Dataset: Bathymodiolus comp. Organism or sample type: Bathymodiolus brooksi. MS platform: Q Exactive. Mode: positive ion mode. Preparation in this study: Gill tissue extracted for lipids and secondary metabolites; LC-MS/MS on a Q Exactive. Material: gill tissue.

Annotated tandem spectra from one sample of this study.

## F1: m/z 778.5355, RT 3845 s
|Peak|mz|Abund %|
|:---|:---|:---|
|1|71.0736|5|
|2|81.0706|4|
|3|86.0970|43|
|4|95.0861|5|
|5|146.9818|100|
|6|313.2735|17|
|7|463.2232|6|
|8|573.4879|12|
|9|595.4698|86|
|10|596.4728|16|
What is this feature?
Likely formula C42H78NO8P ([M+Na]+, ion C42H78NNaO8P+). (p = 0.92).
Annotated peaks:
- 86.0970: C5H12N+
- 95.0861: C7H11+
- 146.9818: C2H5NaO4P+
- 463.2232: C23H37NaO6P+

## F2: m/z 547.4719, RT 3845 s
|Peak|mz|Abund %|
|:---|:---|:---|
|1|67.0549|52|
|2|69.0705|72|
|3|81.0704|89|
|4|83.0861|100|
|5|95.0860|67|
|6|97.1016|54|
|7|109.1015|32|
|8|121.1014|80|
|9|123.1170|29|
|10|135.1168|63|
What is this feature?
Likely formula C35H64O5 ([M+H-H2O]+, ion C35H63O4+). (p = 0.95).
Annotated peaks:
- 67.0549: C5H7+
- 69.0705: C5H9+
- 81.0704: C6H9+
- 83.0861: C6H11+
- 95.0860: C7H11+
- 97.1016: C7H13+
- 109.1015: C8H13+
- 121.1014: C9H13+
- 123.1170: C9H15+
- 135.1168: C10H15+

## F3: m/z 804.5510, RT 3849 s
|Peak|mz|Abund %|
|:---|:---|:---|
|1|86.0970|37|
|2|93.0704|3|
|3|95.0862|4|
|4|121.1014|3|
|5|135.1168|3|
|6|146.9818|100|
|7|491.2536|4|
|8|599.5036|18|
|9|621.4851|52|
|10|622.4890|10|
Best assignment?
Likely formula C44H80NO8P ([M+Na]+, ion C44H80NNaO8P+). (p = 0.93).
Annotated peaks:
- 86.0970: C5H12N+
- 146.9818: C2H5NaO4P+

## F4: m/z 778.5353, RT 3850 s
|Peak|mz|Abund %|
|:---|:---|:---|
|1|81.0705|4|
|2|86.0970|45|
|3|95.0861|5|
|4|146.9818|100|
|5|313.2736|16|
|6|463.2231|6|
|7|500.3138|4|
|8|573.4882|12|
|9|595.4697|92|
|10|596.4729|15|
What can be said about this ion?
Likely formula C42H78NO8P ([M+Na]+, ion C42H78NNaO8P+). Likely class: Glycerophospholipids. (p = 0.92).
Annotated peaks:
- 81.0705: C6H9+
- 86.0970: C5H12N+
- 95.0861: C7H11+
- 146.9818: C2H5NaO4P+
- 463.2231: C23H37NaO6P+

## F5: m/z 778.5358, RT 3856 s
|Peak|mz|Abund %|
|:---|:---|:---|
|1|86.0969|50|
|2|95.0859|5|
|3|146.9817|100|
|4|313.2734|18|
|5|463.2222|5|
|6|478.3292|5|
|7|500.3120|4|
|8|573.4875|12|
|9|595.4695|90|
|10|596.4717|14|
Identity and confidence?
Likely formula C42H78NO8P ([M+Na]+, ion C42H78NNaO8P+). Likely class: Glycerophospholipids. (p = 0.92).
Annotated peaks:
- 86.0969: C5H12N+
- 95.0859: C7H11+
- 146.9817: C2H5NaO4P+
- 463.2222: C23H37NaO6P+
- 478.3292: C22H50NNaO6P+
- 500.3120: C24H48NNaO6P+
- 573.4875: C35H66NaO4+

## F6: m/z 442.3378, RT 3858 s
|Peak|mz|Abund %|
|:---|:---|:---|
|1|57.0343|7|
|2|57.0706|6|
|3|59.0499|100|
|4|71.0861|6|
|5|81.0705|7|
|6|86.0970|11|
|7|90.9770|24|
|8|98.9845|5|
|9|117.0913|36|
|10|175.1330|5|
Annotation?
PPG (7), CC(O)COC(C)COC(C)COC(C)COC(C)COC(C)COC(C)CO or a close isomer (C21H44O8, [M+NH4]+). Likely class: Organooxygen compounds. (p = 0.91).
Annotated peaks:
- 57.0343: C3H5O+
- 57.0706: C4H9+
- 59.0499: C3H7O+
- 71.0861: C5H11+
- 81.0705: C6H9+
- 117.0913: C6H13O2+
- 175.1330: C9H19O3+
Candidates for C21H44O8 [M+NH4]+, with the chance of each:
- PPG (7), CC(O)COC(C)COC(C)COC(C)COC(C)COC(C)COC(C)CO: 0.33
- CC(O)COCC(C)OCC(C)OCC(C)OCC(C)OCC(C)OCC(C)O: 0.06
- other: 0.61

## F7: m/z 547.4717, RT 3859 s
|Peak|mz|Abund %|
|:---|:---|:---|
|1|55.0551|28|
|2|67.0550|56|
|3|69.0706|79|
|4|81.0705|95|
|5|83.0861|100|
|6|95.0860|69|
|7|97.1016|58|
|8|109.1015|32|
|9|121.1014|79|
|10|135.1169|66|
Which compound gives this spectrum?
Likely formula C35H64O5 ([M+H-H2O]+, ion C35H63O4+). Likely class: Glycerolipids. (p = 0.95).
Annotated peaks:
- 55.0551: C4H7+
- 67.0550: C5H7+
- 69.0706: C5H9+
- 81.0705: C6H9+
- 83.0861: C6H11+
- 95.0860: C7H11+
- 97.1016: C7H13+
- 109.1015: C8H13+
- 121.1014: C9H13+
- 135.1169: C10H15+

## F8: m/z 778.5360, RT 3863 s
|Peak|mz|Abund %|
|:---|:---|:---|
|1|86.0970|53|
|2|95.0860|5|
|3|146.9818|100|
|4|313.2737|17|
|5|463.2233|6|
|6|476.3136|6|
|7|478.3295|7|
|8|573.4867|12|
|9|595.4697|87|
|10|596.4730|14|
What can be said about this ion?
Likely formula C42H78NO8P ([M+Na]+, ion C42H78NNaO8P+). (p = 0.91).
Annotated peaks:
- 86.0970: C5H12N+
- 95.0860: C7H11+
- 146.9818: C2H5NaO4P+
- 463.2233: C23H37NaO6P+
- 573.4867: C35H66NaO4+

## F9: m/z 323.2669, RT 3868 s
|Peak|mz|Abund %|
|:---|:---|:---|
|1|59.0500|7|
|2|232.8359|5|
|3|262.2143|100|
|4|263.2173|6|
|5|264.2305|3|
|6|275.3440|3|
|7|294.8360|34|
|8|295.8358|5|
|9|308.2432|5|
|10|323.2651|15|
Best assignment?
Not annotated.

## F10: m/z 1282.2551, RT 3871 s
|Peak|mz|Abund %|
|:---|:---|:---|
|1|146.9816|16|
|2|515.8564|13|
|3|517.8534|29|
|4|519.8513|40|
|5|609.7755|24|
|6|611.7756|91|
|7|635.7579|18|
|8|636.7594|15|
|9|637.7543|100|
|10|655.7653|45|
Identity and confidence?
No confident match or formula.

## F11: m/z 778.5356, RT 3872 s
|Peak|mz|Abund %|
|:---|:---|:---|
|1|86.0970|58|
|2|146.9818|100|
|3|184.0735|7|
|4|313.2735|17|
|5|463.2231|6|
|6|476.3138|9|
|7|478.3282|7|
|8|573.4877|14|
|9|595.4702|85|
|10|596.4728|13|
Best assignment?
Likely formula C42H78NO8P ([M+Na]+, ion C42H78NNaO8P+). Likely class: Glycerophospholipids. (p = 0.91).
Annotated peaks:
- 86.0970: C5H12N+
- 146.9818: C2H5NaO4P+
- 463.2231: C23H37NaO6P+
- 478.3282: C22H50NNaO6P+
- 573.4877: C35H66NaO4+

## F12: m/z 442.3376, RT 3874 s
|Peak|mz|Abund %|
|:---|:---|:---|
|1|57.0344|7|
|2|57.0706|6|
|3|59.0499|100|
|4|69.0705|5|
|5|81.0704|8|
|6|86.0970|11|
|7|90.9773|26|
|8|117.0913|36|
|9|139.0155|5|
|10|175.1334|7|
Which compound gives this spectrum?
PPG (7), CC(O)COC(C)COC(C)COC(C)COC(C)COC(C)COC(C)CO or a close isomer (C21H44O8, [M+NH4]+). Likely class: Organooxygen compounds. (p = 0.90).
Annotated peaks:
- 57.0344: C3H5O+
- 57.0706: C4H9+
- 59.0499: C3H7O+
- 69.0705: C5H9+
- 81.0704: C6H9+
- 117.0913: C6H13O2+
- 175.1334: C9H19O3+
Candidates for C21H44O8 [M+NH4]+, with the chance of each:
- PPG (7), CC(O)COC(C)COC(C)COC(C)COC(C)COC(C)COC(C)CO: 0.33
- CC(O)COCC(C)OCC(C)OCC(C)OCC(C)OCC(C)OCC(C)O: 0.06
- other: 0.61

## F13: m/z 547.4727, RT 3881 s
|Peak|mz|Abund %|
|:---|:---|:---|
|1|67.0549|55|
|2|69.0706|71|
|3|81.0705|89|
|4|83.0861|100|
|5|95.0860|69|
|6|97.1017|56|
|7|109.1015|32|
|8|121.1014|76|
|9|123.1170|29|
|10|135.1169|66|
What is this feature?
Likely formula C35H64O5 ([M+H-H2O]+, ion C35H63O4+). Likely class: Glycerolipids. (p = 0.95).
Annotated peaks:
- 67.0549: C5H7+
- 69.0706: C5H9+
- 81.0705: C6H9+
- 83.0861: C6H11+
- 95.0860: C7H11+
- 97.1017: C7H13+
- 109.1015: C8H13+
- 121.1014: C9H13+
- 123.1170: C9H15+
- 135.1169: C10H15+

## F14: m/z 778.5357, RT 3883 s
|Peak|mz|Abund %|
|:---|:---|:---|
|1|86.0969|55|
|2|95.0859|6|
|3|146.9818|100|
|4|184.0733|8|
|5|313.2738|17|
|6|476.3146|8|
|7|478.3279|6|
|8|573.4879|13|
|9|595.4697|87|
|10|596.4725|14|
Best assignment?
Likely formula C42H78NO8P ([M+Na]+, ion C42H78NNaO8P+). Likely class: Glycerophospholipids. (p = 0.91).
Annotated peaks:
- 86.0969: C5H12N+
- 95.0859: C7H11+
- 146.9818: C2H5NaO4P+
- 313.2738: C19H37O3+
- 476.3146: C24H47NO6P+
- 478.3279: C22H50NNaO6P+

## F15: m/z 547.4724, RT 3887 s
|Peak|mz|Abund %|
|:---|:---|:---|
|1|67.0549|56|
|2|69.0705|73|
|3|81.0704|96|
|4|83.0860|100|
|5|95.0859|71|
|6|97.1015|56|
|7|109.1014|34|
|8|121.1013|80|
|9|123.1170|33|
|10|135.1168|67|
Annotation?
Likely formula C35H64O5 ([M+H-H2O]+, ion C35H63O4+). Likely class: Glycerolipids. (p = 0.95).
Annotated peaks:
- 67.0549: C5H7+
- 69.0705: C5H9+
- 81.0704: C6H9+
- 83.0860: C6H11+
- 95.0859: C7H11+
- 97.1015: C7H13+
- 109.1014: C8H13+
- 121.1013: C9H13+
- 123.1170: C9H15+
- 135.1168: C10H15+

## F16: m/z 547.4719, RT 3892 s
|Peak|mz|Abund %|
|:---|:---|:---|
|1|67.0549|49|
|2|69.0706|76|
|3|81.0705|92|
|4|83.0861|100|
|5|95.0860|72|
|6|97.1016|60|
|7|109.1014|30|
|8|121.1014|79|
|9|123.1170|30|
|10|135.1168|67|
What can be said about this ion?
Likely formula C35H64O5 ([M+H-H2O]+, ion C35H63O4+). Likely class: Glycerolipids. (p = 0.95).
Annotated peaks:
- 67.0549: C5H7+
- 69.0706: C5H9+
- 81.0705: C6H9+
- 83.0861: C6H11+
- 95.0860: C7H11+
- 97.1016: C7H13+
- 109.1014: C8H13+
- 121.1014: C9H13+
- 123.1170: C9H15+
- 135.1168: C10H15+

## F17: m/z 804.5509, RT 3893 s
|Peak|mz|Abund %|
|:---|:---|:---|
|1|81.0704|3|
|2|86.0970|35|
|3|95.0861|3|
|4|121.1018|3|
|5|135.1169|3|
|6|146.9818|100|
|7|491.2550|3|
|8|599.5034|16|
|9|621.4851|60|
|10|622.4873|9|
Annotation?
Likely formula C44H80NO8P ([M+Na]+, ion C44H80NNaO8P+). Likely class: Glycerophospholipids. (p = 0.94).
Annotated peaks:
- 86.0970: C5H12N+
- 146.9818: C2H5NaO4P+
- 599.5034: C37H68NaO4+

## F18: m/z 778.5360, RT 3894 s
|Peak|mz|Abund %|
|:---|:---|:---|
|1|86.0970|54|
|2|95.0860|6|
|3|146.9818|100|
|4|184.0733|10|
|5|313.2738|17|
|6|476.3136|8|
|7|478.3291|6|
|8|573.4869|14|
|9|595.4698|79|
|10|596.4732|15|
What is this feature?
Likely formula C42H78NO8P ([M+Na]+, ion C42H78NNaO8P+). (p = 0.92).
Annotated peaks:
- 86.0970: C5H12N+
- 95.0860: C7H11+
- 146.9818: C2H5NaO4P+
- 313.2738: C19H37O3+
- 476.3136: C22H48NNaO6P+
- 478.3291: C22H50NNaO6P+
- 573.4869: C35H66NaO4+

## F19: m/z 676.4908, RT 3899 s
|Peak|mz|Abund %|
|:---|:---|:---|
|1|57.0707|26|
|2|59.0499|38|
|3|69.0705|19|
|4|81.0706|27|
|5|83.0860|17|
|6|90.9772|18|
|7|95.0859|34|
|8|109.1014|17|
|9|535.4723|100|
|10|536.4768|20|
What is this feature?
Ion formula C36H71NO8P+; adduct and structure open. (p = 1.00).
Annotated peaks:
- 57.0707: C4H9+
- 59.0499: C3H7O+
- 69.0705: C5H9+
- 81.0706: C6H9+
- 83.0860: C6H11+
- 95.0859: C7H11+
- 109.1014: C8H13+
- 535.4723: C34H63O4+

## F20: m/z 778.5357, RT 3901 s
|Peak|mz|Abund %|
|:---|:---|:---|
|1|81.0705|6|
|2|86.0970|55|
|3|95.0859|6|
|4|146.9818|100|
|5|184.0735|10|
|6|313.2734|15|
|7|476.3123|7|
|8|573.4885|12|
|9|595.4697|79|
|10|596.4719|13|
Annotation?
Likely formula C42H78NO8P ([M+Na]+, ion C42H78NNaO8P+). Likely class: Glycerophospholipids. (p = 0.92).
Annotated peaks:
- 81.0705: C6H9+
- 86.0970: C5H12N+
- 95.0859: C7H11+
- 146.9818: C2H5NaO4P+
- 476.3123: C22H48NNaO6P+

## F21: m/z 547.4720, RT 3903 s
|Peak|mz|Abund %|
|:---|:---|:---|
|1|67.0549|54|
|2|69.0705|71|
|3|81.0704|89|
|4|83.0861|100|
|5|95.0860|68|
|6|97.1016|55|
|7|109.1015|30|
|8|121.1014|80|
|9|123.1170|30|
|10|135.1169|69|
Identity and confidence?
Likely formula C35H64O5 ([M+H-H2O]+, ion C35H63O4+). Likely class: Glycerolipids. (p = 0.95).
Annotated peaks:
- 67.0549: C5H7+
- 69.0705: C5H9+
- 81.0704: C6H9+
- 83.0861: C6H11+
- 95.0860: C7H11+
- 97.1016: C7H13+
- 109.1015: C8H13+
- 121.1014: C9H13+
- 123.1170: C9H15+
- 135.1169: C10H15+

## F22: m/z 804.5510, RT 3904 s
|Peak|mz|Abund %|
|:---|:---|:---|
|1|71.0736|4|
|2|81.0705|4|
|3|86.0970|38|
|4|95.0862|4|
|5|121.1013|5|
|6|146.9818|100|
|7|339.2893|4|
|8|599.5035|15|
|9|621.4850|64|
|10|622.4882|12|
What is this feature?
Likely formula C44H80NO8P ([M+Na]+, ion C44H80NNaO8P+). Likely class: Glycerophospholipids. (p = 0.93).
Annotated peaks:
- 81.0705: C6H9+
- 86.0970: C5H12N+
- 95.0862: C7H11+
- 121.1013: C9H13+
- 146.9818: C2H5NaO4P+

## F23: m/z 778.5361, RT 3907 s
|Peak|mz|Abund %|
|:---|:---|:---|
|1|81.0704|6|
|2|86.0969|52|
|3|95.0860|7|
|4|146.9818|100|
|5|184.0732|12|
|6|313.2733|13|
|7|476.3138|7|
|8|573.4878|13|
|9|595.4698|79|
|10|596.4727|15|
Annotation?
Likely formula C42H78NO8P ([M+Na]+, ion C42H78NNaO8P+). Likely class: Glycerophospholipids. (p = 0.92).
Annotated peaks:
- 81.0704: C6H9+
- 86.0969: C5H12N+
- 95.0860: C7H11+
- 146.9818: C2H5NaO4P+
- 573.4878: C35H66NaO4+

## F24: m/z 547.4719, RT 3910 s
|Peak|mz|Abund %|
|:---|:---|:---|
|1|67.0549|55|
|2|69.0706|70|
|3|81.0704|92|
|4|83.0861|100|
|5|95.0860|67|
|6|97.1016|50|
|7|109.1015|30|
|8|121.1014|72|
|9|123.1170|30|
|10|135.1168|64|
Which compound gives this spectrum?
Likely formula C35H64O5 ([M+H-H2O]+, ion C35H63O4+). Likely class: Glycerolipids. (p = 0.95).
Annotated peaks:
- 67.0549: C5H7+
- 69.0706: C5H9+
- 81.0704: C6H9+
- 83.0861: C6H11+
- 95.0860: C7H11+
- 97.1016: C7H13+
- 109.1015: C8H13+
- 121.1014: C9H13+
- 123.1170: C9H15+
- 135.1168: C10H15+

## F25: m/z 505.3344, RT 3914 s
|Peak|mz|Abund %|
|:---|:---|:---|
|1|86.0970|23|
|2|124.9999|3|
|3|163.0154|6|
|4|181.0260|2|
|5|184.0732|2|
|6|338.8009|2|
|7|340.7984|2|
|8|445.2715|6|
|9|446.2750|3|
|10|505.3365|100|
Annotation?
Unassigned.

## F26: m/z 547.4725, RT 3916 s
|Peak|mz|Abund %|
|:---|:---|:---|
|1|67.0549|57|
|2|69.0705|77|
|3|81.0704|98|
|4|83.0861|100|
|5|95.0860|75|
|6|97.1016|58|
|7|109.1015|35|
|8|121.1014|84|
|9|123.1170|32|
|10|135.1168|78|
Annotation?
Likely formula C35H64O5 ([M+H-H2O]+, ion C35H63O4+). Likely class: Glycerolipids. (p = 0.95).
Annotated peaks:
- 67.0549: C5H7+
- 69.0705: C5H9+
- 81.0704: C6H9+
- 83.0861: C6H11+
- 95.0860: C7H11+
- 97.1016: C7H13+
- 109.1015: C8H13+
- 121.1014: C9H13+
- 123.1170: C9H15+
- 135.1168: C10H15+

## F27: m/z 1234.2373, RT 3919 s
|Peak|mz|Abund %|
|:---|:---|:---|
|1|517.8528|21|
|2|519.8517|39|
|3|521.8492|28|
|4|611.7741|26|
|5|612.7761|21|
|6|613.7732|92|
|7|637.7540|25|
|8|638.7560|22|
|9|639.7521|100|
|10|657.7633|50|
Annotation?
Not annotated.

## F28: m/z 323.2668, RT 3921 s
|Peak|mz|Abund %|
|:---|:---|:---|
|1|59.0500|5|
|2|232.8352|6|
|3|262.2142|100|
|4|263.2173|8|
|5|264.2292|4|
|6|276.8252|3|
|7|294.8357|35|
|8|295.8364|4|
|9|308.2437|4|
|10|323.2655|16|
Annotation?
Unknown.

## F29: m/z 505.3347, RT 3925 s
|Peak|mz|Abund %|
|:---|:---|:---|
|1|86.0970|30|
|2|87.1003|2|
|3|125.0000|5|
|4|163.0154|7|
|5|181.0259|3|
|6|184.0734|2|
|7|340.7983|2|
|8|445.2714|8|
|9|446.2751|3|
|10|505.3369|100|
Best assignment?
No annotation.

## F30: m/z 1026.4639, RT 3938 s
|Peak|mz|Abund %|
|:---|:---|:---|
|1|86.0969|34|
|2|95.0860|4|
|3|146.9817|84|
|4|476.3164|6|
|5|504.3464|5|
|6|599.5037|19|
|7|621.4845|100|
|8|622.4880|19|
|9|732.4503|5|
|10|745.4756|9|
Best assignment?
No annotation.

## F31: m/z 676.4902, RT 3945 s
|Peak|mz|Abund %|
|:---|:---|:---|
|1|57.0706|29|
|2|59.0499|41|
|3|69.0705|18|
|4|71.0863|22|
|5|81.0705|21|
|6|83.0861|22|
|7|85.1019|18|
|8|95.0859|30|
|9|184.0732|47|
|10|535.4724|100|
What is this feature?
Ion formula C36H71NO8P+; adduct and structure open. Likely class: Glycerophospholipids. (p = 1.00).
Annotated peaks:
- 57.0706: C4H9+
- 59.0499: C3H7O+
- 69.0705: C5H9+
- 71.0863: C5H11+
- 81.0705: C6H9+
- 83.0861: C6H11+
- 85.1019: C6H13+
- 95.0859: C7H11+
- 184.0732: C5H15NO4P+
- 535.4724: C34H63O4+

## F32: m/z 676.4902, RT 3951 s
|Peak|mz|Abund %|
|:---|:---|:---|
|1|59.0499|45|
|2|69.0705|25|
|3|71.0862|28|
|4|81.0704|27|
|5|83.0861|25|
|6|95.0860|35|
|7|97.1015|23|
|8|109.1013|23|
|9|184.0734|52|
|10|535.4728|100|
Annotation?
Ion formula C36H71NO8P+; adduct and structure open. Likely class: Glycerophospholipids. (p = 1.00).
Annotated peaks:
- 59.0499: C3H7O+
- 69.0705: C5H9+
- 71.0862: C5H11+
- 81.0704: C6H9+
- 83.0861: C6H11+
- 95.0860: C7H11+
- 97.1015: C7H13+
- 109.1013: C8H13+
- 184.0734: C5H15NO4P+
- 535.4728: C34H63O4+

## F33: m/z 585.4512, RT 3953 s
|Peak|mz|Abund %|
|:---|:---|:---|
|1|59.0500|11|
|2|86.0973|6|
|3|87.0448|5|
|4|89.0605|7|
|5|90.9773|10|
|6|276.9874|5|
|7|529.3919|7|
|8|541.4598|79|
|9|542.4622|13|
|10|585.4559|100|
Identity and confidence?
Not annotated.

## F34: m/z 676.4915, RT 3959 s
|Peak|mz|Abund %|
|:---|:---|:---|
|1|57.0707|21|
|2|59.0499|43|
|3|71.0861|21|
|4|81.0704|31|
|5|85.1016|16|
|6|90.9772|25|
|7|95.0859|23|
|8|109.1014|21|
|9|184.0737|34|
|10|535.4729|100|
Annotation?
Ion formula C36H71NO8P+; adduct and structure open. Likely class: Glycerophospholipids. (p = 1.00).
Annotated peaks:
- 57.0707: C4H9+
- 59.0499: C3H7O+
- 71.0861: C5H11+
- 81.0704: C6H9+
- 85.1016: C6H13+
- 95.0859: C7H11+
- 109.1014: C8H13+
- 184.0737: C5H15NO4P+
- 535.4729: C34H63O4+

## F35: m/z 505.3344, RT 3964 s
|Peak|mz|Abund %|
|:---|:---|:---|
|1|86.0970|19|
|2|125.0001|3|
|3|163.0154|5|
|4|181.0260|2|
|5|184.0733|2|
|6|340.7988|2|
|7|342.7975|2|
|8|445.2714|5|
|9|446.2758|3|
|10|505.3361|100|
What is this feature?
Unassigned.

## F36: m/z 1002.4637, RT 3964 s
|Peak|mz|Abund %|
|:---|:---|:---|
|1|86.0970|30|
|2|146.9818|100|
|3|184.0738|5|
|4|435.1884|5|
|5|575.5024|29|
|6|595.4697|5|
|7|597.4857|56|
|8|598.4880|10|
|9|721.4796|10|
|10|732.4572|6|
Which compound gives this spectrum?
Unassigned.

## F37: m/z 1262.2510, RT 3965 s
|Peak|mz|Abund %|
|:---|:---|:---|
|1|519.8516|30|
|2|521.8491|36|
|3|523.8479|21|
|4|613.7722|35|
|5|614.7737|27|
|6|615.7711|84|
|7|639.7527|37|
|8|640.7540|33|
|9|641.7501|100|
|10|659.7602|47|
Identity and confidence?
Unassigned.

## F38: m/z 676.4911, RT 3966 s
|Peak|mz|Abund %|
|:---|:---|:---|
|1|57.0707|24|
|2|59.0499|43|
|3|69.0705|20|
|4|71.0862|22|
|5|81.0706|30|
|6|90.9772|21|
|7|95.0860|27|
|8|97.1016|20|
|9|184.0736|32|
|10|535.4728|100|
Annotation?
Ion formula C36H71NO8P+; adduct and structure open. Likely class: Glycerophospholipids. (p = 1.00).
Annotated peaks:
- 57.0707: C4H9+
- 59.0499: C3H7O+
- 69.0705: C5H9+
- 71.0862: C5H11+
- 81.0706: C6H9+
- 95.0860: C7H11+
- 97.1016: C7H13+
- 184.0736: C5H15NO4P+
- 535.4728: C34H63O4+
